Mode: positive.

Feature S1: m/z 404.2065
[{69.0348, 3} {93.0702, 4} {105.0702, 42}(C8H9+) {121.0648, 30}(C8H9O+) {129.0541, 5}(C6H9O3+) {147.0643, 7}(C6H11O4+) {267.1228, 20}(C14H19O5+) {281.1020, 5}(C14H17O6+) {369.1704, 4}(C22H25O5+) {387.1804, 100}(C22H27O6+) {404.2072, 35}(C22H30NO6+ (precursor))]
Assignment: Ion C22H30NO6+, likely [M+NH4]+ of C22H26O6; structure open. Confidence 0.99. RT = 0.5 min.
Possible structures for C22H26O6 [M+NH4]+ (probability): Cc1ccc(C2OC3COC(c4ccc(C)cc4)OC3C(C(O)CO)O2)cc1 0.47; Cc1cccc(C2OC3COC(c4cccc(C)c4)OC3C(C(O)CO)O2)c1 0.06; Cc1ccccc1C1OC2COC(c3ccccc3C)OC2C(C(O)CO)O1 0.05; Cc1ccc(C2OCC(C3OC(c4ccc(C)cc4)OC3C(O)CO)O2)cc1 0.04; none of these 0.38

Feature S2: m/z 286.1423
[{115.0541, 11}(C9H7+) {135.0429, 11}(C8H7O2+) {143.0487, 9}(C10H7O+) {159.0436, 2}(C10H7O2+) {171.0439, 6}(C11H7O2+) {173.0588, 3}(C11H9O2+ (piece *C=CC=Cc1ccc2c(c1)OCO2)) {201.0539, 58}(C12H9O3+ (piece *C(=O)C=CC=Cc1ccc2c(c1)OCO2)) {251.1991, 3} {269.2128, 2} {286.1444, 100}(C17H20NO3+ (precursor))]
Assignment: Neutral formula C17H19NO3 ([M+H]+); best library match Piperine, SMILES O=C(C=CC=Cc1ccc2c(c1)OCO2)N1CCCCC1. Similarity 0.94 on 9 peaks. RT = 0.6 min

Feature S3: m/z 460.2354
[{119.0854, 49}(C9H11+) {133.0629, 2} {135.0797, 15}(C9H11O+) {281.1368, 11}(C15H21O5+) {397.2086, 2} {415.2099, 100}(C24H31O6+) {443.2103, 19}]
Assignment: Ion C25H34NO7+, likely [M+NH4]+ of C25H30O7; structure open. Confidence 0.94. RT = 0.8 min

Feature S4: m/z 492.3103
[{88.1180, 1} {104.1064, 2}(C5H14NO+) {184.0718, 11}(C9H12O4+•) {219.1741, 3}(C15H23O+) {238.1599, 2}(C17H20N+) {251.0424, 3} {305.2027, 2} {335.1211, 3} {363.1590, 3} {419.2273, 6} {439.3119, 2} {474.2977, 5}(C24H45NO6P+) {474.3243, 3} {474.3674, 1} {475.2300, 2} {475.2581, 7} {475.2942, 9} {492.3047, 100}(C24H47NO7P+ (precursor))]
Assignment: Lipid: LPC 16:2 (C24H46NO7P, [M+H]+). RT = 1.1 min

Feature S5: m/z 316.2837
[{71.0886, 3} {81.0707, 3} {83.0878, 3} {95.0855, 3} {97.1023, 4} {109.1021, 3} {137.1327, 3} {155.1426, 4}(C10H19O+) {161.1310, 3} {235.2431, 5} {245.2256, 11}(C18H29+) {249.1844, 3} {253.2542, 6} {256.9626, 3} {263.2368, 19}(C18H31O+) {281.2472, 100}(C18H33O2+) {299.2584, 52}(C18H35O3+) {316.2844, 16}(C18H38NO3+ (precursor))]
Assignment: Ion C18H38NO3+, likely [M+NH4]+ of C18H34O3; structure open. Class: Fatty Acyls. Confidence 0.98. RT = 1.1 min.
Possible structures for C18H34O3 [M+NH4]+ (probability): 10-Oxooctadecanoic acid, CCCCCCCCC(=O)CCCCCCCCC(=O)O 0.19; FA 18:1+1O, CCCCCCCCC1OC1CCCCCCCC(=O)O 0.13; 9-Oxooctadecanoic acid, CCCCCCCCCC(=O)CCCCCCCC(=O)O 0.10; 8-oxo-octadecanoic acid, CCCCCCCCCCC(=O)CCCCCCC(=O)O 0.03; 12-Oxooctadecanoic acid, CCCCCCC(=O)CCCCCCCCCCC(=O)O 0.03; none of these 0.52

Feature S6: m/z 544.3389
[{86.0974, 1} {104.1072, 4}(C5H14NO+) {124.9994, 1}(C2H6O4P+) {184.0730, 27}(C5H15NO4P+) {526.3273, 10}(C28H49NO6P+) {542.6043, 1} {544.3381, 100}(C28H51NO7P+ (precursor))]
Assignment: lysophosphatidylcholine; LPC 20:4; C28H50NO7P; [M+H]+. RT = 1.2 min

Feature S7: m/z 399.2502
[{57.0719, 1} {59.0639, 1} {83.0855, 1}(C6H11+) {98.9854, 1} {101.0983, 2} {120.0889, 1} {135.0760, 1} {143.0093, 2}(C2H8O5P+) {199.0710, 14} {207.0982, 1} {209.1049, 1} {243.0961, 1} {265.1333, 1} {299.1601, 24}(C12H28O6P+) {338.9656, 1} {381.3044, 1} {382.2957, 1} {399.2499, 100}(C18H40O7P+ (precursor))]
Assignment: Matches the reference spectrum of Tri(butoxyethyl)phosphate. Formula C18H39O7P, ion [M+H]+, structure CCCCOCCOP(=O)(OCCOCCCC)OCCOCCCC. The spectrum does not separate it from CCCCOC(C)OP(=O)(OC(C)OCCCC)OC(C)OCCCC. Class: Organic acids and derivatives / Organic phosphoric acids and derivatives. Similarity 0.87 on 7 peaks. RT = 1.2 min

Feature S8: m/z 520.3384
[{86.0971, 1} {104.1073, 4}(C5H14NO+) {124.9993, 1}(C2H6O4P+) {184.0728, 19}(C5H15NO4P+) {258.1112, 1} {337.2732, 1} {460.2536, 1} {461.2549, 3} {502.3279, 10}(C26H49NO6P+) {503.2507, 1} {518.6879, 1} {520.3387, 100}(C26H51NO7P+ (precursor))]
Assignment: [M+H]+ of LPC 18:2, C26H50NO7P (rule-based lipid annotation). Double-bond position and branching are not determined. RT = 1.5 min

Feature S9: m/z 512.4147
[{89.0607, 4} {133.0854, 8}(C6H13O3+) {177.1107, 4} {221.1378, 1} {239.1469, 1} {283.1721, 2} {327.2008, 42}(C14H31O8+) {459.3824, 1} {477.3932, 1} {495.3885, 11}(C26H55O8+) {512.4145, 100}(C26H58NO8+ (precursor))]
Assignment: Ion C26H58NO8+, likely [M+NH4]+ of C26H54O8; structure open. Class: Organooxygen compounds. Confidence 0.97. RT = 1.6 min.
Possible structures for C26H54O8 [M+NH4]+ (probability): Dodecylheptaglycol, CCCCCCCCCCCCOCCOCCOCCOCCOCCOCCOCCO 0.18; CCCCCCCCCCC(C)OCCOCCOCCOCCOCCOCCOCCO (in silico) 0.07; CCCCCCCC(CCCC)OCCOCCOCCOCCOCCOCCOCCO 0.06; none of these 0.69

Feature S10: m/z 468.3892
[{89.0610, 7} {133.0849, 12} {177.1126, 7} {195.1210, 2} {221.1397, 2} {239.1505, 2} {283.1750, 65}(C12H27O7+) {451.3626, 21}(C24H51O7+) {468.3905, 100}(C24H54NO7+ (precursor))]
Assignment: Ion C24H54NO7+, likely [M+NH4]+ of C24H50O7; structure open. Confidence 0.98. RT = 1.7 min.
Possible structures for C24H50O7 [M+NH4]+ (probability): Hexaethylene glycol monododecyl ether, CCCCCCCCCCCCOCCOCCOCCOCCOCCOCCO 0.45; CCCCCCCCCCC(C)OCCOCCOCCOCCOCCOCCO (in silico) 0.04; CCCCCCCC(CCCC)OCCOCCOCCOCCOCCOCCO 0.03; none of these 0.48

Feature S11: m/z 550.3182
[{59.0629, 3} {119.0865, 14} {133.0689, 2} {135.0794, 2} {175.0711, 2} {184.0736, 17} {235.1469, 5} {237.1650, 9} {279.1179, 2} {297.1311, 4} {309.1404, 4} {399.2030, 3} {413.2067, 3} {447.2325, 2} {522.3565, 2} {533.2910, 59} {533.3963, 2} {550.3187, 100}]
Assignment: No annotation. RT = 1.8 min

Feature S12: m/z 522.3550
[{86.0970, 2}(C5H12N+) {104.1075, 10}(C5H14NO+) {124.9996, 2}(C2H6O4P+) {166.0621, 1} {184.0732, 39}(C5H15NO4P+) {258.1110, 1} {339.2884, 3}(C21H39O3+) {445.2721, 1} {504.3456, 24}(C26H51NO6P+) {520.6934, 2} {522.3556, 100}(C26H53NO7P+ (precursor))]
Assignment: [M+H]+ of LPC 18:1, C26H52NO7P (rule-based lipid annotation). RT = 1.8 min

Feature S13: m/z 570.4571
[{89.0607, 2} {133.0858, 6}(C6H13O3+) {177.1115, 3}(C8H17O4+) {221.1389, 1} {265.1643, 1} {283.1755, 1} {327.1989, 1} {371.2278, 32}(C16H35O9+) {511.2801, 4} {511.3591, 1} {512.3618, 4} {553.4310, 5}(C29H61O9+) {570.4578, 100}(C29H64NO9+ (precursor))]
Assignment: Ion C29H64NO9+, likely [M+NH4]+ of C29H60O9; structure open. Class: Organooxygen compounds. Confidence 0.96. RT = 1.9 min.
Possible structures for C29H60O9 [M+NH4]+ (probability): CCCCCCCCCCCC(C)OCCOCCOCCOCCOCCOCCOCCOCCO 0.23; CCCCCCCCCCCCCOCCOCCOCCOCCOCCOCCOCCOCCO 0.06; CCCCCCC(CCCCCC)OCCOCCOCCOCCOCCOCCOCCOCCO (in silico) 0.03; none of these 0.68

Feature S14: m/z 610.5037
[{277.2178, 6} {279.2303, 10}(C18H31O2+) {295.2162, 2} {389.3426, 9}(C26H45O2+) {399.3174, 2} {401.3375, 3} {403.3630, 3} {419.3314, 3} {433.3281, 2} {435.3390, 9} {435.3661, 3} {475.3875, 7} {510.3558, 7} {521.4363, 3} {539.4276, 6}(C32H59O6+) {557.4542, 38}(C36H61O4+) {575.4669, 100}(C36H63O5+) {593.4748, 60}(C36H65O6+)]
Assignment: Ion C36H68NO6+, likely [M+NH4]+ of C36H64O6; structure open. Confidence 0.96. RT = 2.0 min

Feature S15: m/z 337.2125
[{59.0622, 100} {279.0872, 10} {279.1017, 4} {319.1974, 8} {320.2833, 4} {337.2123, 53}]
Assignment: Unknown. RT = 2.0 min

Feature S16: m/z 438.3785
[{89.0604, 9} {133.0860, 18} {151.0959, 2} {177.1111, 5} {195.1203, 3} {239.1486, 81}(C10H23O6+) {266.2869, 9} {284.2986, 3} {420.2938, 4} {421.3524, 43}(C23H49O6+) {438.3788, 100}(C23H52NO6+ (precursor))]
Assignment: Ion C23H52NO6+, likely [M+NH4]+ of C23H48O6; structure open. Confidence 0.98. RT = 2.0 min.
Possible structures for C23H48O6 [M+NH4]+ (probability): 2-[2-[2-[2-(2-tridecoxyethoxy)ethoxy]ethoxy]ethoxy]ethanol, CCCCCCCCCCCCCOCCOCCOCCOCCOCCO 0.20; CCCCCCCCCCCC(C)OCCOCCOCCOCCOCCO (in silico) 0.08; CC(C)CC(C)CCCC(C)CCOCCOCCOCCOCCOCCO 0.03; none of these 0.69

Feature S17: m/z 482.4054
[{89.0601, 7} {133.0854, 11} {177.1116, 6} {195.1214, 2} {239.1489, 2} {283.1748, 62}(C12H27O7+) {465.3773, 23}(C25H53O7+) {482.4044, 100}(C25H56NO7+ (precursor))]
Assignment: Ion C25H56NO7+, likely [M+NH4]+ of C25H52O7; structure open. Class: Organooxygen compounds. Confidence 0.94. RT = 2.1 min.
Possible structures for C25H52O7 [M+NH4]+ (probability): CCCCCCCCCCCCCOCCOCCOCCOCCOCCOCCO 0.22; CCCCCCCCCCCC(C)OCCOCCOCCOCCOCCOCCO (in silico) 0.10; none of these 0.68

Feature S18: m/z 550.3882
[{104.1059, 2}(C5H14NO+) {119.0879, 2} {120.0920, 3} {133.0808, 1} {184.0718, 23}(C9H12O4+•) {236.1516, 1} {237.1504, 3} {237.1623, 1} {309.1184, 5} {309.1515, 2} {413.1765, 2} {490.3177, 5} {491.2986, 10} {515.4294, 2} {532.3658, 1} {533.2842, 31} {533.3196, 1} {550.3824, 100}(C28H57NO7P+ (precursor))]
Assignment: Level 3: LPC 20:1 | C28H56NO7P | [M+H]+. The chain is known only by its carbons and double bonds. RT = 2.4 min

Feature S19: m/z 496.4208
[{89.0606, 5} {133.0855, 9} {177.1117, 5} {184.0730, 2} {195.1225, 1} {239.1468, 2} {283.1747, 54}(C12H27O7+) {479.3938, 16}(C26H55O7+) {496.4199, 100}(C26H58NO7+ (precursor))]
Assignment: Ion C26H58NO7+, likely [M+NH4]+ of C26H54O7; structure open. Class: Organooxygen compounds. Confidence 0.99. RT = 2.5 min.
Possible structures for C26H54O7 [M+NH4]+ (probability): 3,6,9,12,15,18-Hexaoxadotriacontan-1-ol, CCCCCCCCCCCCCCOCCOCCOCCOCCOCCOCCO 0.30; CCCCCCCCCCCCC(C)OCCOCCOCCOCCOCCOCCO (in silico) 0.07; none of these 0.63

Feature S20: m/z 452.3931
[{89.0604, 10} {133.0862, 15} {151.0971, 3} {177.1099, 4} {195.1209, 3} {239.1490, 94}(C10H23O6+) {435.3683, 46}(C24H51O6+) {452.3960, 100}(C24H54NO6+ (precursor))]
Assignment: Ion C24H54NO6+, likely [M+NH4]+ of C24H50O6; structure open. Class: Organooxygen compounds. Confidence 0.98. RT = 2.6 min.
Possible structures for C24H50O6 [M+NH4]+ (probability): CCCCCCCCCCCCCCOCCOCCOCCOCCOCCO 0.43; CCCCCCCCCCCCC(C)OCCOCCOCCOCCOCCO (in silico) 0.05; none of these 0.52

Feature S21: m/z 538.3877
[{104.1078, 2} {119.0890, 4} {184.0735, 19}(C5H15NO4P+) {207.1690, 1} {387.2634, 2} {391.3641, 2} {485.4019, 1} {520.3833, 12} {521.3287, 3} {521.3569, 1}(C27H54O7P+) {521.3982, 3} {521.4298, 7} {538.3867, 100}(C27H57NO7P+ (precursor))]
Assignment: Level 3: LPC 19:0 | C27H56NO7P | [M+H]+. The spectrum gives chain length, not branching or attachment site. RT = 2.7 min

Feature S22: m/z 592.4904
[{265.2192, 5} {279.2324, 5}(C18H31O2+) {291.2301, 5}(C19H31O2+) {309.2364, 3} {389.3351, 10} {403.3603, 24} {425.3383, 3} {461.3585, 7} {475.3718, 4} {475.3882, 4} {503.4190, 3} {521.4325, 6}(C36H57O2+) {539.4305, 6} {539.4510, 3} {539.4714, 4} {557.4559, 100}(C36H61O4+) {575.4691, 92}(C36H63O5+) {592.4846, 40}]
Assignment: Ion C36H66NO5+, likely [M+NH4]+ of C36H62O5; structure open. Confidence 0.92. RT = 2.7 min

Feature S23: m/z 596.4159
[{137.0580, 6} {141.0181, 3}(C6H5O4+) {194.0759, 2} {233.0793, 1} {403.3584, 53}(C27H47O2+) {427.3725, 1} {449.3636, 1} {468.3521, 1} {525.3467, 2} {538.4023, 2} {543.3743, 13}(C29H53NO8+•) {543.4725, 10} {561.4835, 25} {578.4817, 4} {579.3923, 2} {579.4752, 1} {579.4963, 7} {596.4163, 100}(C33H58NO8+ (precursor))]
Assignment: Composition C33H58NO8+; not identified further. Confidence 0.99. RT = 2.9 min

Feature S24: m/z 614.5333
[{111.1136, 3} {139.1500, 3} {161.1393, 4} {163.1493, 3} {183.1776, 2} {185.1554, 3} {193.1621, 2} {207.1701, 3} {245.2240, 7} {263.2393, 20} {281.2463, 89}(C18H33O2+) {299.2562, 35}(C18H35O3+) {317.2684, 100}(C18H37O4+) {377.3753, 2} {561.4736, 2} {561.4917, 5} {579.5022, 42} {597.5082, 50}(C36H69O6+)]
Assignment: Ion C36H72NO6+, likely [M+NH4]+ of C36H68O6; structure open. Confidence 0.90. RT = 3.0 min

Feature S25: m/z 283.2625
[{85.1034, 11} {111.0877, 5} {111.1152, 7} {114.9598, 10} {135.1205, 5} {149.1339, 4} {163.1412, 3} {163.1517, 13} {171.0229, 9} {171.1429, 9} {177.1739, 9} {191.1771, 10} {199.1783, 20} {227.0846, 7} {265.2520, 100}(C18H33O+) {283.2623, 84}(C18H35O2+ (precursor))]
Assignment: Composition C18H35O2+; not identified further. Class: Fatty Acyls. Possibly formed in the source. Confidence 0.98. RT = 3.1 min

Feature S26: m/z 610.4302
[{141.0181, 1} {151.0740, 19} {175.0752, 3}(C11H11O2+) {217.0837, 1} {417.3729, 55}(C28H49O2+) {434.3742, 2} {441.3690, 4} {482.3786, 9} {513.3973, 1} {557.3839, 17}(C34H53O6+) {575.3922, 2} {575.4633, 1} {593.4020, 4}(C34H57O8+) {593.4647, 1} {610.4316, 100}(C34H60NO8+ (precursor))]
Assignment: Ion C34H60NO8+, likely [M+NH4]+ of C34H56O8; structure open. Class: Prenol lipids. Confidence 1.00. RT = 3.1 min.
Possible structures for C34H56O8 [M+NH4]+ (probability): Cc1c(OC2OC(C(=O)O)C(O)C(O)C2O)cc2c(c1C)OC(C)(CCCC(C)CCCC(C)CCCC(C)C)CC2 (in silico) 0.19; none of these 0.81

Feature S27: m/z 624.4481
[{165.0908, 30}(C10H13O2+) {431.3866, 100}(C29H51O2+) {607.4225, 15}(C35H59O8+) {624.4463, 77}(C35H62NO8+ (precursor))]
Assignment: Ion C35H62NO8+, likely [M+NH4]+ of C35H58O8; structure open. Class: Prenol lipids. Confidence 1.00. RT = 3.2 min.
Possible structures for C35H58O8 [M+NH4]+ (probability): Cc1c(C)c2c(c(C)c1OC1OC(C(=O)O)C(O)C(O)C1O)CCC(C)(CCCC(C)CCCC(C)CCCC(C)C)O2 (in silico) 0.23; none of these 0.77

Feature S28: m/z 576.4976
[{123.1187, 2} {137.1346, 2} {279.2311, 48}(C18H31O2+) {375.3254, 2} {447.3423, 4} {489.4022, 2} {523.4490, 3} {541.4620, 13}(C36H61O3+) {559.4711, 92}(C36H63O4+) {576.4996, 100}(C36H66NO4+ (precursor))]
Assignment: Ion C36H66NO4+, likely [M+NH4]+ of C36H62O4; structure open. Class: Fatty Acyls. Confidence 0.98. RT = 4.1 min

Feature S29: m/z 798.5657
[{149.0231, 2} {184.0726, 17}(C5H15NO4P+) {391.2851, 13}(C24H39O4+) {780.5530, 100}(C44H79NO8P+) {798.5602, 98}(C44H81NO9P+ (precursor))]
Assignment: Ion C44H81NO9P+, likely [M+H]+ of C44H80NO9P; structure open. Class: Glycerophospholipids. Confidence 0.91. RT = 4.5 min

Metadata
Sample metadata: run type: pooled QC; method: positive mode QTOF
Project: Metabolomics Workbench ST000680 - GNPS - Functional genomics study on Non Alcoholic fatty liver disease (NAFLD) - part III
